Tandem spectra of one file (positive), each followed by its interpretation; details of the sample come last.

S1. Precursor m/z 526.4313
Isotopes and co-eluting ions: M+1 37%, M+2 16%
89.0596 [53]
114.0892 [15]
133.0856 [100]
177.1119 [18]
327.2016 [21] C14H31O8+
350.7735 [18]
448.8355 [18]
Interpretation: Ion C27H60NO8+, likely [M+NH4]+ of C27H56O8; structure open. Likely class: Organooxygen compounds. (p = 0.95). tR 779 s. Energy setting: 30.
Ranked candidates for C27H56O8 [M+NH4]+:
  CCCCCCCCCCCCCOCCOCCOCCOCCOCCOCCOCCO 0.19
  CCCCCCCCCCCC(C)OCCOCCOCCOCCOCCOCCOCCO (in silico) 0.10
  something else 0.71

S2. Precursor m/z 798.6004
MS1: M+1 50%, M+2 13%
86.0962 [3]
124.9994 [1]
184.0733 [100] C5H15NO4P+
798.5999 [2] precursor
Interpretation: Ion formula probably C45H85NO8P+. tR 780 s. Energy setting: 30.

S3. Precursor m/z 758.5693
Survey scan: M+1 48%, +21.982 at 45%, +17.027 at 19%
81.0700 [6] C6H9+
83.0855 [6] C6H11+
94.9730 [3]
95.0855 [9] C7H11+
97.1014 [6] C7H13+
103.1300 [3]
109.1009 [7] C8H13+
111.1172 [4]
113.8632 [3]
121.1010 [7] C9H13+
135.1165 [9] C10H15+
137.1325 [3]
149.1318 [4]
170.0572 [23] C4H13NO4P+
184.0731 [36] C5H15NO4P+
265.2527 [6] C18H33O+
268.9315 [4]
332.7992 [3]
589.5193 [100] C38H69O4+
590.5249 [10]
Interpretation: Ion C42H81NO8P+, likely [M+H]+ of C42H80NO8P; structure open. Likely class: Glycerophospholipids. (p = 0.99). tR 780 s. Energy setting: 30.
Ranked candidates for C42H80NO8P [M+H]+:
  CCCCCCCC=CCCCCCCCC(=O)OCC(COP(=O)(O)OCCN(C)C)OC(=O)CCCCCCCC=CCCCCCCCC (in silico) 0.08
  PE-NMe2(20:2(11Z,14Z)/15:0), CCCCCC=CCC=CCCCCCCCCCC(=O)OCC(COP(=O)(O)OCCN(C)C)OC(=O)CCCCCCCCCCCCCC 0.04
  CCCCCCCC=CCCCCCCCC(=O)OC(COC(=O)CCCCCCCC=CCCCCCCCC)COP(=O)(O)OCCN(C)C (in silico) 0.03
  something else 0.85

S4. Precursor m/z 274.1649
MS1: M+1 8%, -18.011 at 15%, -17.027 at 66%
110.9365 [44]
113.0601 [67] C6H9O2+
193.1221 [55] C12H17O2+ (CH7NO3 lost)
211.1326 [89] C12H19O3+ (CH5NO2 lost)
221.1188 [92]
239.1271 [100] C13H19O4+ (H2O + NH3 lost)
254.0725 [52]
Interpretation: Ion C13H24NO5+, likely [M+NH4]+ of C13H20O5; structure open. (p = 0.96). tR 780 s. Energy setting: 30.

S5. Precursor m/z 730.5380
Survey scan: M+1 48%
81.0698 [8] C6H9+
83.0854 [6] C6H11+
93.0698 [2]
95.0853 [10] C7H11+
97.1010 [6] C7H13+
107.0853 [2]
109.1009 [7] C8H13+
111.1166 [2]
121.1008 [4] C9H13+
123.1165 [3]
135.1167 [4] C10H15+
137.1320 [2]
149.1324 [3]
151.1478 [1]
163.1479 [1]
251.2370 [1]
265.2523 [4]
294.2790 [2]
325.2737 [1]
339.2903 [1]
589.5184 [100] C38H69O4+
590.5224 [12]
Interpretation: [M+H]+ of PE 35:2, C40H76NO8P (rule-based lipid annotation). tR 781 s. Energy setting: 30.

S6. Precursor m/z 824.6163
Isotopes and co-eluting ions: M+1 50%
124.9991 [2]
184.0732 [100] C5H15NO4P+
185.0763 [1]
824.6187 [1] precursor
Interpretation: Ion C47H87NO8P+, likely [M+H]+ of C47H86NO8P; structure open. Likely class: Glycerophospholipids. (p = 0.99). tR 781 s. Energy setting: 30.

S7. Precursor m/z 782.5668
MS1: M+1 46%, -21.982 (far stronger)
86.0964 [22] C5H12N+
109.1009 [3]
146.9816 [100] C2H5NaO4P+
184.0731 [43]
577.5184 [34] C37H69O4+
599.4998 [59] C37H68NaO4+
600.5121 [5]
723.4918 [38] C39H73NaO8P+ (C3H9N lost)
724.5098 [6]
782.5690 [26] precursor
Interpretation: Lipid PC 34:1 (C42H82NO8P, [M+Na]+); chains and positions are not fixed. (p = 0.96). tR 781 s. Energy setting: 30.

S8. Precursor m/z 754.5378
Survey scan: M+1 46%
95.0852 [18] C7H11+
108.9234 [7]
109.1015 [10] C8H13+
145.0730 [6]
184.0727 [55] C5H15NO4P+
327.2897 [46] C20H39O3+
341.3028 [17]
613.5188 [100] C40H69O4+
614.5248 [18]
616.1061 [8]
685.1313 [7]
Interpretation: Ion formula C42H77NO8P+; adduct and structure open. Likely class: Glycerophospholipids. (p = 1.00). tR 783 s. Energy setting: 30.

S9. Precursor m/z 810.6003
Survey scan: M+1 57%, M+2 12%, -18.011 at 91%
86.0963 [5] C5H12N+
104.1074 [1]
124.9994 [2]
146.9814 [3]
184.0732 [100] C5H15NO4P+
185.0768 [2]
627.5234 [1]
638.5223 [1]
810.5967 [2] precursor
Interpretation: Ion C46H85NO8P+, likely [M+H]+ of C46H84NO8P; structure open. Likely class: Glycerophospholipids. (p = 1.00). tR 783 s. Energy setting: 30.

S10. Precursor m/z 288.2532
75.1032 [18]
88.0759 [35] C4H10NO+
106.0859 [100] C4H12NO2+
129.8353 [19]
227.2010 [28] C14H27O2+ (C2H7NO lost)
273.0038 [21]
288.2525 [30] precursor
Interpretation: [M+H]+ of C16H33NO3: Lauryl diethanolamide, CCCCCCCCCCCC(=O)N(CCO)CCO, or an isomer much like it. Likely class: Fatty Acyls. (p = 0.96). tR 783 s. Energy setting: 30.
Ranked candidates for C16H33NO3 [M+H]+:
  Lauryl diethanolamide, CCCCCCCCCCCC(=O)N(CCO)CCO 0.15
  something else 0.85

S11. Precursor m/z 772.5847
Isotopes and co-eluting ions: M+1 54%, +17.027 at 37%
86.0961 [3]
124.9992 [1]
184.0731 [100] C5H15NO4P+
185.0775 [1]
772.5834 [1] precursor
Interpretation: Ion C43H83NO8P+, likely [M+H]+ of C43H82NO8P; structure open. Likely class: Glycerophospholipids. (p = 0.99). tR 784 s. Energy setting: 30.

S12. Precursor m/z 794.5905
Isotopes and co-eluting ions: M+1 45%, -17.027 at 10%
86.0967 [8]
95.0853 [9] C7H11+
112.9869 [7] C4HO4+
184.0725 [59]
265.2526 [10] C18H33O+
277.9086 [8]
605.5507 [100] C39H73O4+
606.5558 [13]
653.5413 [9]
Interpretation: PG 36:1, C42H81O10P, [M+NH4]+; phosphatidylglycerol (or its isomer BMP) by its class-specific fragments. tR 786 s. Energy setting: 30.

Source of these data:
Sample origin: Caenorhabditis elegans
Instrument: Thermo Orbitrap ID-X Tribrid
Sample metadata: time: day 1 adult; material: whole worms (day 1 adults); method: positive mode lipidomics, C18; medium: NGM plates with OP50, 51 mM NaCl; genotype: osm-8(dr170) ptr-23(dr180) double mutant; chromatography: Reversed phase; Thermo Accucore Vanquish C18+ UHPLC (100 x 2.1mm, 1.5um)
Study: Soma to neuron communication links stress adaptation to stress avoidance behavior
